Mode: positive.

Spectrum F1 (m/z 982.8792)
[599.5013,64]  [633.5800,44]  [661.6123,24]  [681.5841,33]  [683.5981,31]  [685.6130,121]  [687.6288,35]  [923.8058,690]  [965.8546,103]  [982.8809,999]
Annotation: Best ion formula, uncertain: C63H116NO6+. tR 11.0 min.
Fragment ions: 982.8809 precursor; 965.8546 C63H113O6+ (NH3 lost); 923.8058 C60H107O6+ (C3H9N lost); 687.6288 C45H83O4+; 685.6130 C45H81O4+; 683.5981 C45H79O4+; 681.5841 C45H77O4+; 633.5800 C41H77O4+; 599.5013 C39H67O4+

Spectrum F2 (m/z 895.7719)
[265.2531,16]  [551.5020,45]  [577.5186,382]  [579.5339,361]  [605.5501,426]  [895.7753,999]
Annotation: C56H104NaO6+; most likely C56H104O6 as [M+Na]+. No structure assigned. Likely class: Glycerolipids. tR 10.7 min.

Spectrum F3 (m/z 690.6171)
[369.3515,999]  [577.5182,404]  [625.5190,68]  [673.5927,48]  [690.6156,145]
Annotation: The ion is C47H80NO2+. tR 10.6 min.
Fragment ions: 690.6156 precursor; 673.5927 C47H77O2+ (NH3 lost); 577.5182 C40H67NO+•; 369.3515 C27H45+

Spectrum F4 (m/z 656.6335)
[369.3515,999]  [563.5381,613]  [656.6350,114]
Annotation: [M+NH4]+ of CE 17:0, C44H78O2 (rule-based lipid annotation). tR 11.1 min.
Fragment ions: 656.6350 precursor; 369.3515 C27H45+

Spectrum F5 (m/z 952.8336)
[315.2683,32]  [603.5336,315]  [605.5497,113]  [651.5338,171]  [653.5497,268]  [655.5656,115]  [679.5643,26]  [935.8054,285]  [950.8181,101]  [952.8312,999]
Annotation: The ion is C61H110NO6+. tR 10.5 min.
Fragment ions: 952.8312 precursor; 935.8054 C61H107O6+ (NH3 lost); 679.5643 C45H75O4+; 655.5656 C43H75O4+; 653.5497 C43H73O4+; 651.5338 C43H71O4+; 605.5497 C39H73O4+; 603.5336 C39H71O4+; 315.2683 C22H35O+

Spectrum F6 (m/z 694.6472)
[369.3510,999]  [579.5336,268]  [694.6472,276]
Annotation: Lipid: CE 20:2 (C47H80O2, [M+NH4]+). tR 11.0 min.
Fragment ions: 694.6472 precursor; 369.3510 C27H45+

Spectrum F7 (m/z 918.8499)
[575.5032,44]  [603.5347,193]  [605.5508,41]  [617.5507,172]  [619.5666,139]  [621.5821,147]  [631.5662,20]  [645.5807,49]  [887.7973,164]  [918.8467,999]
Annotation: The ion is C58H112NO6+. tR 10.9 min.
Fragment ions: 918.8467 precursor; 645.5807 C42H77O4+; 631.5662 C41H75O4+; 621.5821 C40H77O4+; 619.5666 C40H75O4+; 617.5507 C40H73O4+; 605.5508 C39H73O4+; 603.5347 C39H71O4+; 575.5032 C37H67O4+

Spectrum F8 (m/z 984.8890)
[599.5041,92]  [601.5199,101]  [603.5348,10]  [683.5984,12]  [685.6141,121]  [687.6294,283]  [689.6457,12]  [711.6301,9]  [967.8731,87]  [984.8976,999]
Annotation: C63H118NO6+; most likely C63H114O6 as [M+NH4]+. No structure assigned. Likely class: Glycerolipids. tR 11.1 min.
Fragment ions: 984.8976 precursor; 967.8731 C63H115O6+ (NH3 lost); 689.6457 C45H85O4+; 687.6294 C45H83O4+; 685.6141 C45H81O4+; 683.5984 C45H79O4+; 601.5199 C39H69O4+; 599.5041 C39H67O4+

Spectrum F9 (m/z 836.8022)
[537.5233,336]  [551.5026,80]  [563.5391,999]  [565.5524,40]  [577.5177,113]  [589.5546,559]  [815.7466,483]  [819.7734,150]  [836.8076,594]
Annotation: Best ion formula, uncertain: C53H106NO5+. tR 10.9 min.
Fragment ions: 836.8076 precursor; 565.5524 C37H73O3+; 563.5391 C37H71O3+; 551.5026 C35H67O4+; 537.5233 C35H69O3+

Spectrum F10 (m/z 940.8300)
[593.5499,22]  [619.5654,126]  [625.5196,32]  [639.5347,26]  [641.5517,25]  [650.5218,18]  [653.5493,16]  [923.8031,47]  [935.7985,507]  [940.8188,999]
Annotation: triacylglycerol; TG 57:5; C60H106O6; [M+NH4]+. tR 10.7 min.
Fragment ions: 923.8031 C60H107O6+ (NH3 lost); 641.5517 C42H73O4+; 639.5347 C42H71O4+; 625.5196 C41H69O4+; 619.5654 C40H75O4+; 593.5499 C38H73O4+

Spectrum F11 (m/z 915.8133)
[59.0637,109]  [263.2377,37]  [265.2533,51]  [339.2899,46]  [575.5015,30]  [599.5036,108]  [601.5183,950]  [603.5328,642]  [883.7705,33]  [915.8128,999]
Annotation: The ion is C57H107N2O6+. Another ion of the same compound would help confirm this. tR 10.4 min.
Fragment ions: 915.8128 precursor; 339.2899 C21H39O3+; 265.2533 C18H33O+

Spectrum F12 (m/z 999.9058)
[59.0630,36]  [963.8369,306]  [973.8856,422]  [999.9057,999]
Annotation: The ion is C63H119N2O6+. Another ion of the same compound would help confirm this. tR 11.1 min.
Fragment ions: 999.9057 precursor; 973.8856 C61H117N2O6+ (C2H2 lost)

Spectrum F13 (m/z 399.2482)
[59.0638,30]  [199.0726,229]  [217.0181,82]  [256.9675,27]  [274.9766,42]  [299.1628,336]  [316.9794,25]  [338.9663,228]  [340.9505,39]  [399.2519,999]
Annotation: [M+H]+ of C18H39O7P: Tri(butoxyethyl)phosphate, CCCCOCCOP(=O)(OCCOCCCC)OCCOCCCC, or an isomer much like it. Likely class: Organic phosphoric acids and derivatives. tR 11.9 min.
Possible structures for C18H39O7P [M+H]+ (probability): Tri(butoxyethyl)phosphate, CCCCOCCOP(=O)(OCCOCCCC)OCCOCCCC: 47%; other: 53%
Fragment ions: 399.2519 precursor; 299.1628 C12H28O6P+ (C6H12O lost); 199.0726 C6H16O5P+

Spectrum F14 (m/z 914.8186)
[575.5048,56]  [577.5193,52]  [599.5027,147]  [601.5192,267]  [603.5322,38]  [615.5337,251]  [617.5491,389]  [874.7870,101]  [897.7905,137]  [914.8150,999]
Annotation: The ion is C58H108NO6+. tR 10.5 min.
Fragment ions: 914.8150 precursor; 897.7905 C58H105O6+ (NH3 lost); 874.7870 C55H104NO6+ (C3H4 lost); 617.5491 C40H73O4+; 615.5337 C40H71O4+; 603.5322 C39H71O4+; 601.5192 C39H69O4+; 599.5027 C39H67O4+; 577.5193 C37H69O4+; 575.5048 C37H67O4+

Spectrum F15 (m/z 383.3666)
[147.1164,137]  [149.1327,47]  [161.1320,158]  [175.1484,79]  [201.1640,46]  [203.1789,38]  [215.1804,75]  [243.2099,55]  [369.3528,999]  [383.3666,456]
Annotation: The ion is C28H47+. Likely class: Steroids and steroid derivatives. tR 10.7 min.
Possible structures for C28H48O [M+H-H2O]+ (probability): Campesterol, CC(C)C(C)CCC(C)C1CCC2C3CC=C4CC(O)CCC4(C)C3CCC12C: 8%; CCC(C)CCCC(C)C1CCC2C3CC=C4CC(O)CCC4(C)C3CCC12C: 4%; other: 88%
Fragment ions: 383.3666 precursor; 369.3528 C27H45+ (CH2 lost); 243.2099 C18H27+ (C10H20 lost); 215.1804 C16H23+ (C12H24 lost); 201.1640 C15H21+ (C13H26 lost); 175.1484 C13H19+; 161.1320 C12H17+; 149.1327 C11H17+; 147.1164 C11H15+

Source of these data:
Species: Rattus norvegicus
Preparation in this study: Lipid extraction from supraspinatus muscle.
Sample: health: rotator cuff tear; time: 10 days after surgery; setting: right shoulder; material: supraspinatus muscle
Dataset: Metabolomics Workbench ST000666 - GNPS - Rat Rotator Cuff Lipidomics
